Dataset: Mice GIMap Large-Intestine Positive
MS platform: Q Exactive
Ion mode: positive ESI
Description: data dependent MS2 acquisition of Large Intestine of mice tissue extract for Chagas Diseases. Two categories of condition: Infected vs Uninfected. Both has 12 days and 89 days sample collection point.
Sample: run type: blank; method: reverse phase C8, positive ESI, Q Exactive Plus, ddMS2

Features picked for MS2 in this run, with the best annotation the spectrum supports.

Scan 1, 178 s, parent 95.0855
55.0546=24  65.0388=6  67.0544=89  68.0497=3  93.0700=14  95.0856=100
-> The ion is C7H11+. May be an in-source fragment. (p = 1.00).
Peak assignments: 95.0856 precursor; 67.0544 C5H7+ (loss of C2H4); 65.0388 C5H5+ (loss of C2H6); 55.0546 C4H7+ (loss of C3H4)

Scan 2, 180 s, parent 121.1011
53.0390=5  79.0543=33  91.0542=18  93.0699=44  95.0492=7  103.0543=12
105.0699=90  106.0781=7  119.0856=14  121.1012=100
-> The ion is C9H13+. Likely class: Benzene and substituted derivatives. (p = 1.00).
Peak assignments: 121.1012 precursor; 105.0699 C8H9+ (loss of CH4); 93.0699 C7H9+ (loss of C2H4); 91.0542 C7H7+ (loss of C2H6); 79.0543 C6H7+ (loss of C3H6); 53.0390 C4H5+ (loss of C5H8)

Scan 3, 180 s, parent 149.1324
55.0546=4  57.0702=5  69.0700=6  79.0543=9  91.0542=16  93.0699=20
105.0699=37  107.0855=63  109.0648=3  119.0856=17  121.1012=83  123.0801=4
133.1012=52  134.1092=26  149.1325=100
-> The ion is C11H17+. (p = 1.00).
Peak assignments: 149.1325 precursor; 134.1092 C10H14+•; 133.1012 C10H13+ (loss of CH4); 121.1012 C9H13+ (loss of C2H4); 119.0856 C9H11+ (loss of C2H6); 107.0855 C8H11+ (loss of C3H6); 105.0699 C8H9+ (loss of C3H8); 93.0699 C7H9+ (loss of C4H8); 91.0542 C7H7+ (loss of C4H10); 79.0543 C6H7+ (loss of C5H10); 69.0700 C5H9+ (loss of C6H8); 57.0702 C4H9+ (loss of C7H8); 55.0546 C4H7+ (loss of C7H10)

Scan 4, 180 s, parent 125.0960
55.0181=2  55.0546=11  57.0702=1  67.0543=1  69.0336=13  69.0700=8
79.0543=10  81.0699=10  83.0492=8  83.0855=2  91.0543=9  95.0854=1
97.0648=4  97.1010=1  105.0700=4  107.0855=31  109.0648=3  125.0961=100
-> The ion is C8H13O+. (p = 0.99).
Peak assignments: 125.0961 precursor; 109.0648 C7H9O+ (loss of CH4); 107.0855 C8H11+ (loss of H2O); 97.0648 C6H9O+ (loss of C2H4); 91.0543 C7H7+ (loss of CH6O); 83.0855 C6H11+ (loss of C2H2O); 83.0492 C5H7O+ (loss of C3H6); 81.0699 C6H9+ (loss of C2H4O); 79.0543 C6H7+ (loss of C2H6O); 69.0700 C5H9+ (loss of C3H4O); 69.0336 C4H5O+ (loss of C4H8); 67.0543 C5H7+ (loss of C3H6O); 55.0546 C4H7+ (loss of C4H6O); 55.0181 C3H3O+ (loss of C5H10)

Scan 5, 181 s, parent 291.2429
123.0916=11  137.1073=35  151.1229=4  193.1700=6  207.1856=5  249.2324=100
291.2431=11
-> Tentative composition C18H31N2O+. (p = 0.60).
Peak assignments: 291.2431 precursor; 249.2324 C16H29N2+ (loss of C2H2O); 207.1856 C13H23N2+ (loss of C5H8O); 193.1700 C12H21N2+ (loss of C6H10O); 137.1073 C8H13N2+; 123.0916 C7H11N2+

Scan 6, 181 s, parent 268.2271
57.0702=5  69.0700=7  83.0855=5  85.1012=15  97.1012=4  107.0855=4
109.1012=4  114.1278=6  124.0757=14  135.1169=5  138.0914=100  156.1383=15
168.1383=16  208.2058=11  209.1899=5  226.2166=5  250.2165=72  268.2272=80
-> The ion is C16H30NO2+. (p = 0.99).
Peak assignments: 268.2272 precursor; 250.2165 C16H28NO+ (loss of H2O); 226.2166 C14H28NO+ (loss of C2H2O); 209.1899 C14H25O+ (loss of C2H5NO); 208.2058 C14H26N+ (loss of C2H4O2); 168.1383 C10H18NO+; 156.1383 C9H18NO+; 138.0914 C8H12NO+; 135.1169 C10H15+; 124.0757 C7H10NO+; 114.1278 C7H16N+; 109.1012 C8H13+; 107.0855 C8H11+; 97.1012 C7H13+; 85.1012 C6H13+; 83.0855 C6H11+; 69.0700 C5H9+; 57.0702 C4H9+

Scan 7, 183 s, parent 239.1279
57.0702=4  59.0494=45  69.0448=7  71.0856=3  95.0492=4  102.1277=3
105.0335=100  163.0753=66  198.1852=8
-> C13H19O4+; most likely C13H18O4 as [M+H]+. No structure assigned. (p = 0.95).
Peak assignments: 163.0753 C10H11O2+ (loss of C3H8O2); 105.0335 C7H5O+; 59.0494 C3H7O+; 57.0702 C4H9+
Candidates for C13H18O4 [M+H]+, with the chance of each: 2-[2-(2-methoxyethoxy)ethoxy]-1-phenylethanone, COCCOCCOCC(=O)c1ccccc1 14%; 1-(2-hydroxypropoxy)propan-2-yl benzoate, CC(O)COCC(C)OC(=O)c1ccccc1 9%; not listed 77%

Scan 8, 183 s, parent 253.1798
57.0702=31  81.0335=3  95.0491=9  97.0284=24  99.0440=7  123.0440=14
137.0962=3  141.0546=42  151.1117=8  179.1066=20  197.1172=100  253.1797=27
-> C15H25O3+; most likely C15H24O3 as [M+H]+. No structure assigned. (p = 0.95).
Peak assignments: 253.1797 precursor; 197.1172 C11H17O3+ (loss of C4H8); 179.1066 C11H15O2+ (loss of C4H10O); 151.1117 C10H15O+; 141.0546 C7H9O3+; 123.0440 C7H7O2+; 99.0440 C5H7O2+; 97.0284 C5H5O2+; 95.0491 C6H7O+; 57.0702 C4H9+
Candidates for C15H24O3 [M+H]+, with the chance of each: 5,7-ditert-butyl-8-oxabicyclo[3.2.1]octane-3,6-dione, CC(C)(C)C1C(=O)C2(C(C)(C)C)CC(=O)CC1O2 9%; CC(C)(C)CC(=O)C=CC=CC(=O)OC(C)(C)C (in silico) 4%; not listed 87%

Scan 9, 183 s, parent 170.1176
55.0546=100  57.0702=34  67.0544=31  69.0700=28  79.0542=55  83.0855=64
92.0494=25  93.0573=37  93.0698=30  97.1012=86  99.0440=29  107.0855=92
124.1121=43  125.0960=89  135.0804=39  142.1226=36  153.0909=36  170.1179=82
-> The ion is C9H16NO2+. (p = 1.00).
Peak assignments: 170.1179 precursor; 153.0909 C9H13O2+ (loss of NH3); 142.1226 C8H16NO+ (loss of CO); 135.0804 C9H11O+ (loss of H2O + NH3); 125.0960 C8H13O+ (loss of CH3NO); 124.1121 C8H14N+ (loss of CH2O2); 107.0855 C8H11+ (loss of CH5NO2); 99.0440 C5H7O2+ (loss of C4H9N); 97.1012 C7H13+ (loss of C2H3NO2); 93.0698 C7H9+ (loss of C2H7NO2); 93.0573 C6H7N+•; 92.0494 C6H6N+ (loss of C3H10O2); 83.0855 C6H11+ (loss of C3H5NO2); 79.0542 C6H7+ (loss of C3H9NO2); 69.0700 C5H9+; 67.0544 C5H7+; 57.0702 C4H9+; 55.0546 C4H7+

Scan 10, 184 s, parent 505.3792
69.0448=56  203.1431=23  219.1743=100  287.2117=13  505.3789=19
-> The ion is C33H49N2O2+. (p = 0.98).
Peak assignments: 505.3789 precursor; 287.2117 C18H27N2O+; 219.1743 C15H23O+; 203.1431 C14H19O+; 69.0448 C3H5N2+

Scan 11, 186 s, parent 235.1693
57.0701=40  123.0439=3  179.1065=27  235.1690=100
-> The ion is C15H23O2+. (p = 1.00).
Peak assignments: 235.1690 precursor; 179.1065 C11H15O2+ (loss of C4H8); 123.0439 C7H7O2+; 57.0701 C4H9+

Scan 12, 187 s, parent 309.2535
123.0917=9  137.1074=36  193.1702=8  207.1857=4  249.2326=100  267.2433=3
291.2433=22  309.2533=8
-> The ion is C18H33N2O2+. (p = 0.97).
Peak assignments: 309.2533 precursor; 291.2433 C18H31N2O+ (loss of H2O); 249.2326 C16H29N2+ (loss of C2H4O2); 193.1702 C12H21N2+; 137.1074 C8H13N2+; 123.0917 C7H11N2+

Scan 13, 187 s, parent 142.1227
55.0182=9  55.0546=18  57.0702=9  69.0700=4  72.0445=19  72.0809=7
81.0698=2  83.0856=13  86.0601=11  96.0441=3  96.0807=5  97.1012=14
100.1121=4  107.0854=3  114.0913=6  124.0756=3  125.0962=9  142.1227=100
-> The ion is C8H16NO+. May be an in-source fragment. (p = 1.00).
Peak assignments: 142.1227 precursor; 125.0962 C8H13O+ (loss of NH3); 114.0913 C6H12NO+ (loss of C2H4); 107.0854 C8H11+ (loss of H2O + NH3); 100.1121 C6H14N+ (loss of C2H2O); 97.1012 C7H13+ (loss of CH3NO); 96.0807 C6H10N+ (loss of C2H6O); 86.0601 C4H8NO+ (loss of C4H8); 83.0856 C6H11+ (loss of C2H5NO); 81.0698 C6H9+ (loss of C2H7NO); 72.0809 C4H10N+ (loss of C4H6O); 72.0445 C3H6NO+ (loss of C5H10); 69.0700 C5H9+ (loss of C3H7NO); 57.0702 C4H9+ (loss of C4H7NO); 55.0546 C4H7+ (loss of C4H9NO); 55.0182 C3H3O+ (loss of C5H13N)

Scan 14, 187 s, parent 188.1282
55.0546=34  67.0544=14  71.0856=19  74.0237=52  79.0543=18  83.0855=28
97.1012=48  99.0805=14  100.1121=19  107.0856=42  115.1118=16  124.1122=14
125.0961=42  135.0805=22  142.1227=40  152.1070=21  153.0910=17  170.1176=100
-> C9H18NO3+; most likely C9H17NO3 as [M+H]+. No structure assigned. Likely class: Fatty Acyls. (p = 0.94).
Peak assignments: 170.1176 C9H16NO2+ (loss of H2O); 153.0910 C9H13O2+ (loss of H2O + NH3); 152.1070 C9H14NO+ (loss of 2 H2O); 142.1227 C8H16NO+ (loss of CH2O2); 135.0805 C9H11O+ (loss of 2 H2O + NH3); 125.0961 C8H13O+ (loss of CH5NO2); 124.1122 C8H14N+ (loss of CH2O2 + H2O); 115.1118 C7H15O+ (loss of C2H3NO2); 107.0856 C8H11+ (loss of CH7NO3); 100.1121 C6H14N+ (loss of C3H4O3); 99.0805 C6H11O+ (loss of C3H7NO2); 97.1012 C7H13+ (loss of C2H5NO3); 83.0855 C6H11+; 79.0543 C6H7+; 74.0237 C2H4NO2+; 71.0856 C5H11+; 67.0544 C5H7+; 55.0546 C4H7+
Candidates for C9H17NO3 [M+H]+, with the chance of each: 9-amino-9-oxononanoic acid, NC(=O)CCCCCCCC(=O)O 47%; 8-amino-7-oxononanoic acid, CC(N)C(=O)CCCCCC(=O)O 7%; 8-amino-2-methyl-8-oxooctanoic acid, CC(CCCCCC(N)=O)C(=O)O 5%; not listed 41%

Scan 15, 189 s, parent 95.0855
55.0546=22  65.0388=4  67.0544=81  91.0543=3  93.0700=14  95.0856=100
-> The ion is C7H11+. (p = 1.00).
Peak assignments: 95.0856 precursor; 67.0544 C5H7+ (loss of C2H4); 65.0388 C5H5+ (loss of C2H6); 55.0546 C4H7+ (loss of C3H4)

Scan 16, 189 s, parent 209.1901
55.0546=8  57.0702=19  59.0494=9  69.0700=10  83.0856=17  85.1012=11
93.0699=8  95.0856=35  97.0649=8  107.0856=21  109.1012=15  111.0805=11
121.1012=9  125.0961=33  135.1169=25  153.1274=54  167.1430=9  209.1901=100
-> The ion is C14H25O+. (p = 1.00).
Peak assignments: 209.1901 precursor; 167.1430 C11H19O+ (loss of C3H6); 153.1274 C10H17O+ (loss of C4H8); 135.1169 C10H15+ (loss of C4H10O); 125.0961 C8H13O+ (loss of C6H12); 121.1012 C9H13+ (loss of C5H12O); 111.0805 C7H11O+ (loss of C7H14); 109.1012 C8H13+; 107.0856 C8H11+; 97.0649 C6H9O+; 95.0856 C7H11+; 93.0699 C7H9+; 85.1012 C6H13+; 83.0856 C6H11+; 69.0700 C5H9+; 59.0494 C3H7O+; 57.0702 C4H9+; 55.0546 C4H7+
Candidates for C14H26O2 [M+H-H2O]+, with the chance of each: 2,4,7,9-Tetramethyl-5-decyne-4,7-diol, CC(C)CC(C)(O)C#CC(C)(O)CC(C)C 30%; not listed 70%

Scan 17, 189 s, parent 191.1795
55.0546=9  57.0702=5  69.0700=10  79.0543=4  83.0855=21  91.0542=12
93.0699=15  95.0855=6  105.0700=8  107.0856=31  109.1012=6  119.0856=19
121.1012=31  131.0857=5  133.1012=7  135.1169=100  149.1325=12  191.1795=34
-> The ion is C14H23+. (p = 1.00).
Peak assignments: 191.1795 precursor; 149.1325 C11H17+ (loss of C3H6); 135.1169 C10H15+ (loss of C4H8); 133.1012 C10H13+ (loss of C4H10); 121.1012 C9H13+ (loss of C5H10); 119.0856 C9H11+ (loss of C5H12); 109.1012 C8H13+ (loss of C6H10); 107.0856 C8H11+ (loss of C6H12); 105.0700 C8H9+ (loss of C6H14); 95.0855 C7H11+ (loss of C7H12); 93.0699 C7H9+ (loss of C7H14); 91.0542 C7H7+; 83.0855 C6H11+; 79.0543 C6H7+; 69.0700 C5H9+; 57.0702 C4H9+; 55.0546 C4H7+

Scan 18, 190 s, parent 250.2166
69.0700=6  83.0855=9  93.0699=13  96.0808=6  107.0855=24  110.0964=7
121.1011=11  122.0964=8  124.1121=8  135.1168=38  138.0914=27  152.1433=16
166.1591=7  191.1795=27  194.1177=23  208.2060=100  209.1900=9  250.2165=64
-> The ion is C16H28NO+. (p = 0.99).
Peak assignments: 250.2165 precursor; 209.1900 C14H25O+ (loss of C2H3N); 208.2060 C14H26N+ (loss of C2H2O); 191.1795 C14H23+ (loss of C2H5NO); 166.1591 C11H20N+ (loss of C5H8O); 152.1433 C10H18N+ (loss of C6H10O); 138.0914 C8H12NO+; 135.1168 C10H15+; 124.1121 C8H14N+; 122.0964 C8H12N+; 121.1011 C9H13+; 110.0964 C7H12N+; 107.0855 C8H11+; 96.0808 C6H10N+; 93.0699 C7H9+; 83.0855 C6H11+; 69.0700 C5H9+

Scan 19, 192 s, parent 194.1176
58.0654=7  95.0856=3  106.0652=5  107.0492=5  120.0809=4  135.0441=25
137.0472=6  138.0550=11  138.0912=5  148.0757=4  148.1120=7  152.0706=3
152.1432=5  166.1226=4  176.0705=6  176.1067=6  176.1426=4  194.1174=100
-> The ion is C11H16NO2+. (p = 1.00).
Peak assignments: 194.1174 precursor; 176.1067 C11H14NO+ (loss of H2O); 166.1226 C10H16NO+ (loss of CO); 152.0706 C8H10NO2+ (loss of C3H6); 148.1120 C10H14N+ (loss of CH2O2); 148.0757 C9H10NO+ (loss of C2H6O); 138.0912 C8H12NO+ (loss of C3H4O); 138.0550 C7H8NO2+ (loss of C4H8); 135.0441 C8H7O2+ (loss of C3H9N); 120.0809 C8H10N+ (loss of C3H6O2); 107.0492 C7H7O+ (loss of C4H9NO); 106.0652 C7H8N+ (loss of C4H8O2); 95.0856 C7H11+ (loss of C4H5NO2); 58.0654 C3H8N+

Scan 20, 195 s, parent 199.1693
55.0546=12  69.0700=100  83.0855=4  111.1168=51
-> The ion is C12H23O2+. (p = 1.00).
Peak assignments: 111.1168 C8H15+ (loss of C4H8O2); 69.0700 C5H9+; 55.0546 C4H7+

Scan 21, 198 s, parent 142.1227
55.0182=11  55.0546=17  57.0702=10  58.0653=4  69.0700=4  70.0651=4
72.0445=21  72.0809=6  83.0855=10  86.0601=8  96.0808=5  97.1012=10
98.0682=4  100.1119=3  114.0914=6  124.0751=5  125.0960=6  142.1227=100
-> The ion is C8H16NO+. (p = 1.00).
Peak assignments: 142.1227 precursor; 125.0960 C8H13O+ (loss of NH3); 114.0914 C6H12NO+ (loss of C2H4); 100.1119 C6H14N+ (loss of C2H2O); 97.1012 C7H13+ (loss of CH3NO); 96.0808 C6H10N+ (loss of C2H6O); 86.0601 C4H8NO+ (loss of C4H8); 83.0855 C6H11+ (loss of C2H5NO); 72.0809 C4H10N+ (loss of C4H6O); 72.0445 C3H6NO+ (loss of C5H10); 70.0651 C4H8N+ (loss of C4H8O); 69.0700 C5H9+ (loss of C3H7NO); 58.0653 C3H8N+ (loss of C5H8O); 57.0702 C4H9+ (loss of C4H7NO); 55.0546 C4H7+ (loss of C4H9NO); 55.0182 C3H3O+ (loss of C5H13N)

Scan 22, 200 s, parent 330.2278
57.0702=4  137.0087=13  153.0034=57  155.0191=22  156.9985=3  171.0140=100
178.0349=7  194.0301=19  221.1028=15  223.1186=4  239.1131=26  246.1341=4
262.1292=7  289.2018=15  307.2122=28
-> Unassigned.

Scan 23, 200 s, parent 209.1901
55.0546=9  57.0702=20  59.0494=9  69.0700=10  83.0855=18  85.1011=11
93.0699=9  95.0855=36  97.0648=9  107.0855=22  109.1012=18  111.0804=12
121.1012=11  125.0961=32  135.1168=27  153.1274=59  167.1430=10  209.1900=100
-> The ion is C14H25O+. (p = 1.00).
Peak assignments: 209.1900 precursor; 167.1430 C11H19O+ (loss of C3H6); 153.1274 C10H17O+ (loss of C4H8); 135.1168 C10H15+ (loss of C4H10O); 125.0961 C8H13O+ (loss of C6H12); 121.1012 C9H13+ (loss of C5H12O); 111.0804 C7H11O+ (loss of C7H14); 109.1012 C8H13+; 107.0855 C8H11+; 97.0648 C6H9O+; 95.0855 C7H11+; 93.0699 C7H9+; 85.1011 C6H13+; 83.0855 C6H11+; 69.0700 C5H9+; 59.0494 C3H7O+; 57.0702 C4H9+; 55.0546 C4H7+
Candidates for C14H26O2 [M+H-H2O]+, with the chance of each: 2,4,7,9-Tetramethyl-5-decyne-4,7-diol, CC(C)CC(C)(O)C#CC(C)(O)CC(C)C 30%; not listed 70%

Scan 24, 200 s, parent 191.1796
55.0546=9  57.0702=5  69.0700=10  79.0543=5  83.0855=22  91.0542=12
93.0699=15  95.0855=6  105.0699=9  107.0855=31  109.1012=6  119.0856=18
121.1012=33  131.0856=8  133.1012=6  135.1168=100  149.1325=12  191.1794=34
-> The ion is C14H23+. (p = 1.00).
Peak assignments: 191.1794 precursor; 149.1325 C11H17+ (loss of C3H6); 135.1168 C10H15+ (loss of C4H8); 133.1012 C10H13+ (loss of C4H10); 121.1012 C9H13+ (loss of C5H10); 119.0856 C9H11+ (loss of C5H12); 109.1012 C8H13+ (loss of C6H10); 107.0855 C8H11+ (loss of C6H12); 105.0699 C8H9+ (loss of C6H14); 95.0855 C7H11+ (loss of C7H12); 93.0699 C7H9+ (loss of C7H14); 91.0542 C7H7+; 83.0855 C6H11+; 79.0543 C6H7+; 69.0700 C5H9+; 57.0702 C4H9+; 55.0546 C4H7+

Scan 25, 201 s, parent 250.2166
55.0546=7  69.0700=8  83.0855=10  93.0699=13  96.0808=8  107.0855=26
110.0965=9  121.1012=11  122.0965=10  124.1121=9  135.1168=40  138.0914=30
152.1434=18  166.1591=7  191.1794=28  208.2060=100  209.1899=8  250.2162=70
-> The ion is C16H28NO+. (p = 0.99).
Peak assignments: 250.2162 precursor; 209.1899 C14H25O+ (loss of C2H3N); 208.2060 C14H26N+ (loss of C2H2O); 191.1794 C14H23+ (loss of C2H5NO); 166.1591 C11H20N+ (loss of C5H8O); 152.1434 C10H18N+ (loss of C6H10O); 138.0914 C8H12NO+; 135.1168 C10H15+; 124.1121 C8H14N+; 122.0965 C8H12N+; 121.1012 C9H13+; 110.0965 C7H12N+; 107.0855 C8H11+; 96.0808 C6H10N+; 93.0699 C7H9+; 83.0855 C6H11+; 69.0700 C5H9+; 55.0546 C4H7+

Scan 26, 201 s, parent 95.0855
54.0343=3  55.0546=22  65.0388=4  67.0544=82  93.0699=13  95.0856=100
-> The ion is C7H11+. (p = 1.00).
Peak assignments: 95.0856 precursor; 67.0544 C5H7+ (loss of C2H4); 65.0388 C5H5+ (loss of C2H6); 55.0546 C4H7+ (loss of C3H4)

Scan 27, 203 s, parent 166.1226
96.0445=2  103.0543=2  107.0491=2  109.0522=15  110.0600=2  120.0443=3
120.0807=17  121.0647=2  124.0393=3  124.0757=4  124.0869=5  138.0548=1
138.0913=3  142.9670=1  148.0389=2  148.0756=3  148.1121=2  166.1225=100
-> The ion is C10H16NO+. (p = 0.99).
Peak assignments: 166.1225 precursor; 148.1121 C10H14N+ (loss of H2O); 138.0913 C8H12NO+ (loss of C2H4); 124.0757 C7H10NO+ (loss of C3H6); 121.0647 C8H9O+ (loss of C2H7N); 120.0807 C8H10N+ (loss of C2H6O); 110.0600 C6H8NO+ (loss of C4H8); 109.0522 C6H7NO+•; 107.0491 C7H7O+ (loss of C3H9N); 103.0543 C8H7+ (loss of C2H9NO); 96.0445 C5H6NO+ (loss of C5H10)

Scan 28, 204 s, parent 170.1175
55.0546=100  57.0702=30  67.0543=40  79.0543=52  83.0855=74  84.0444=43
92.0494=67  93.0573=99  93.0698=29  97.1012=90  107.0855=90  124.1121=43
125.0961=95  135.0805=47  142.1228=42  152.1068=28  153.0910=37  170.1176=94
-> The ion is C9H16NO2+. (p = 1.00).
Peak assignments: 170.1176 precursor; 153.0910 C9H13O2+ (loss of NH3); 152.1068 C9H14NO+ (loss of H2O); 142.1228 C8H16NO+ (loss of CO); 135.0805 C9H11O+ (loss of H2O + NH3); 125.0961 C8H13O+ (loss of CH3NO); 124.1121 C8H14N+ (loss of CH2O2); 107.0855 C8H11+ (loss of CH5NO2); 97.1012 C7H13+ (loss of C2H3NO2); 93.0698 C7H9+ (loss of C2H7NO2); 93.0573 C6H7N+•; 92.0494 C6H6N+ (loss of C3H10O2); 84.0444 C4H6NO+ (loss of C5H10O); 83.0855 C6H11+ (loss of C3H5NO2); 79.0543 C6H7+ (loss of C3H9NO2); 67.0543 C5H7+; 57.0702 C4H9+; 55.0546 C4H7+

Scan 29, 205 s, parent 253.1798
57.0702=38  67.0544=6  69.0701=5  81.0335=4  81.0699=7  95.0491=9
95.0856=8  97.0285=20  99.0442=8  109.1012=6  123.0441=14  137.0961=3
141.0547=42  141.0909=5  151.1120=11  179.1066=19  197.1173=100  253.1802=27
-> C15H25O3+; most likely C15H24O3 as [M+H]+. No structure assigned. (p = 0.93).
Peak assignments: 253.1802 precursor; 197.1173 C11H17O3+ (loss of C4H8); 179.1066 C11H15O2+ (loss of C4H10O); 151.1120 C10H15O+; 141.0909 C8H13O2+; 141.0547 C7H9O3+; 123.0441 C7H7O2+; 109.1012 C8H13+; 99.0442 C5H7O2+; 97.0285 C5H5O2+; 95.0856 C7H11+; 95.0491 C6H7O+; 81.0699 C6H9+; 81.0335 C5H5O+; 69.0701 C5H9+; 67.0544 C5H7+; 57.0702 C4H9+
Candidates for C15H24O3 [M+H]+, with the chance of each: 5,7-ditert-butyl-8-oxabicyclo[3.2.1]octane-3,6-dione, CC(C)(C)C1C(=O)C2(C(C)(C)C)CC(=O)CC1O2 9%; CC(C)(C)CC(=O)C=CC=CC(=O)OC(C)(C)C (in silico) 4%; not listed 87%
